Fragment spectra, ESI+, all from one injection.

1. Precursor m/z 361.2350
vs (70-100%): [361.235 [C22H33O4+ precursor]]
m (10-30%): [105.033 [C7H5O+]]
w (0-10%): [95.085 [C7H11+]	107.085 [C8H11+]	119.085 [C9H11+]	133.064 [C9H9O+]	175.111 [C12H15O+]	283.168 [C19H23O2+ (loss of C3H10O2)]	301.178 [C19H25O3+ (loss of C3H8O)]	311.199 [C21H27O2+ (loss of CH6O2)]	329.174	329.210 [C21H29O3+ (loss of CH4O)]	343.015	343.226 [C22H31O3+ (loss of H2O)]]
Annotation: Ion formula C22H33O4+; adduct and structure open. Retention 10.0 min.

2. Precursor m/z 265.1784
vs (70-100%): [205.158 [C14H21O+ (loss of C2H4O2)]	233.153 [C15H21O2+ (loss of CH4O)]]
s (30-70%): [187.147 [C14H19+ (loss of C2H6O3)]	265.178 [C16H25O3+ precursor]]
m (10-30%): [81.070 [C6H9+]	95.085 [C7H11+]	107.085 [C8H11+]	121.101 [C9H13+]	145.101 [C11H13+]	173.132 [C13H17+ (loss of C3H8O3)]	177.163 [C13H21+ (loss of C3H4O3)]	191.105 [C12H15O2+ (loss of C4H10O)]	191.143 [C13H19O+ (loss of C3H6O2)]	251.163 [C15H23O3+ (loss of CH2)]]
Annotation: Likely formula C16H24O3 ([M+H]+, ion C16H25O3+). Retention 10.0 min.

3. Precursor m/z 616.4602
vs (70-100%): [89.059 [C4H9O2+]]
s (30-70%): [85.101 [C6H13+]	133.085 [C6H13O3+]]
m (10-30%): [177.111 [C8H17O4+]]
w (0-10%): [83.085 [C6H11+]	87.044 [C4H7O2+]	99.117 [C7H15+]	117.091 [C6H13O2+]	141.163	221.137 [C10H21O5+]	229.215 [C14H29O2+]	273.242 [C16H33O3+]	599.435 [C30H63O11+ (loss of NH3)]	616.460 [C30H66NO11+ precursor]]
Annotation: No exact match. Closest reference: Polidocanol, CCCCCCCCCCCCOCCOCCOCCOCCOCCOCCOCCOCCOCCO ([M+NH4]+ 600.4681), shifted by +15.9949 (+O). Ion C30H66NO11+, neutral C30H62O11. Most simply an extra oxygen (hydroxylated or oxidized form), position undetermined. The scaffold is a hypothesis. Retention 10.1 min.

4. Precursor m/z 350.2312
vs (70-100%): [315.194 [C20H27O3+ (loss of H2O + NH3)]]
s (30-70%): [333.204 [C20H29O4+ (loss of NH3)]]
m (10-30%): [83.085 [C6H11+]	95.085 [C7H11+]	105.070 [C8H9+]	109.101 [C8H13+]	119.085 [C9H11+]	133.101 [C10H13+]	241.121	273.183 [C18H25O2+ (loss of C2H7NO2)]	287.199 [C19H27O2+ (loss of CH5NO2)]	297.182	301.178 [C19H25O3+ (loss of CH7NO)]]
w (0-10%): [315.159]
Annotation: Likely formula C20H28O4 ([M+NH4]+, ion C20H32NO4+). Retention 9.9 min.

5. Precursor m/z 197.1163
vs (70-100%): [141.054 [C7H9O3+ (loss of C4H8)]]
s (30-70%): [97.028 [C5H5O2+]	179.106 [C11H15O2+ (loss of H2O)]	197.116 [C11H17O3+ precursor]]
m (10-30%): [95.049 [C6H7O+]	95.085 [C7H11+]	99.044 [C5H7O2+ (loss of C6H10O)]	109.101 [C8H13+ (loss of C3H4O3)]	123.043 [C7H7O2+ (loss of C4H10O)]	137.095 [C9H13O+ (loss of C2H4O2)]	151.111 [C10H15O+ (loss of CH2O2)]]
w (0-10%): [81.033 [C5H5O+]	113.963	141.090 [C8H13O2+ (loss of C3H4O)]]
Annotation: Ion formula C11H17O3+; adduct and structure open. Retention 9.9 min.

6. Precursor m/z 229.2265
vs (70-100%): [130.158 [C8H20N+ (loss of C5H9NO)]]
m (10-30%): [105.033	151.038	229.226 [C13H29N2O+ precursor]]
w (0-10%): [95.085 [C7H11+]	156.138 [C9H18NO+ (loss of C4H11N)]	161.132	201.127]
Annotation: Likely formula C13H28N2O ([M+H]+, ion C13H29N2O+). Retention 9.9 min.
Ranked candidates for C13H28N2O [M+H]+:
  1,1,3-tributylurea, CCCCNC(=O)N(CCCC)CCCC: 0.22
  something else: 0.78

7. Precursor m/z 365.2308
vs (70-100%): [95.085 [C7H11+]	121.101 [C9H13+]	287.199 [C19H27O2+ (loss of C2H6O3)]	333.205 [C20H29O4+ (loss of CH4O)]	347.220 [C21H31O4+ (loss of H2O)]	365.231 [C21H33O5+ precursor]]
s (30-70%): [81.070 [C6H9+]	107.085 [C8H11+]	109.101 [C8H13+]	123.116 [C9H15+]	147.116 [C11H15+]	245.153 [C16H21O2+]	297.184 [C20H25O2+ (loss of CH8O3)]	315.194 [C20H27O3+ (loss of CH6O2)]]
Annotation: Likely formula C21H32O5 ([M+H]+, ion C21H33O5+). Retention 9.9 min.

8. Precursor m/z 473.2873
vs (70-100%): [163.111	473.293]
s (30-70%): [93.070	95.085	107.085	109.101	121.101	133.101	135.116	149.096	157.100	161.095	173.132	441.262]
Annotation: No confident match or formula. Retention 10.0 min.

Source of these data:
Source given for the study: environmental samples
Instrument: Q Exactive
Sample metadata: extract: solid phase extraction (PPL), methanol; method: C18 reverse phase, positive mode, Q Exactive; material: soil dissolved organic matter
Project: Soil DOM
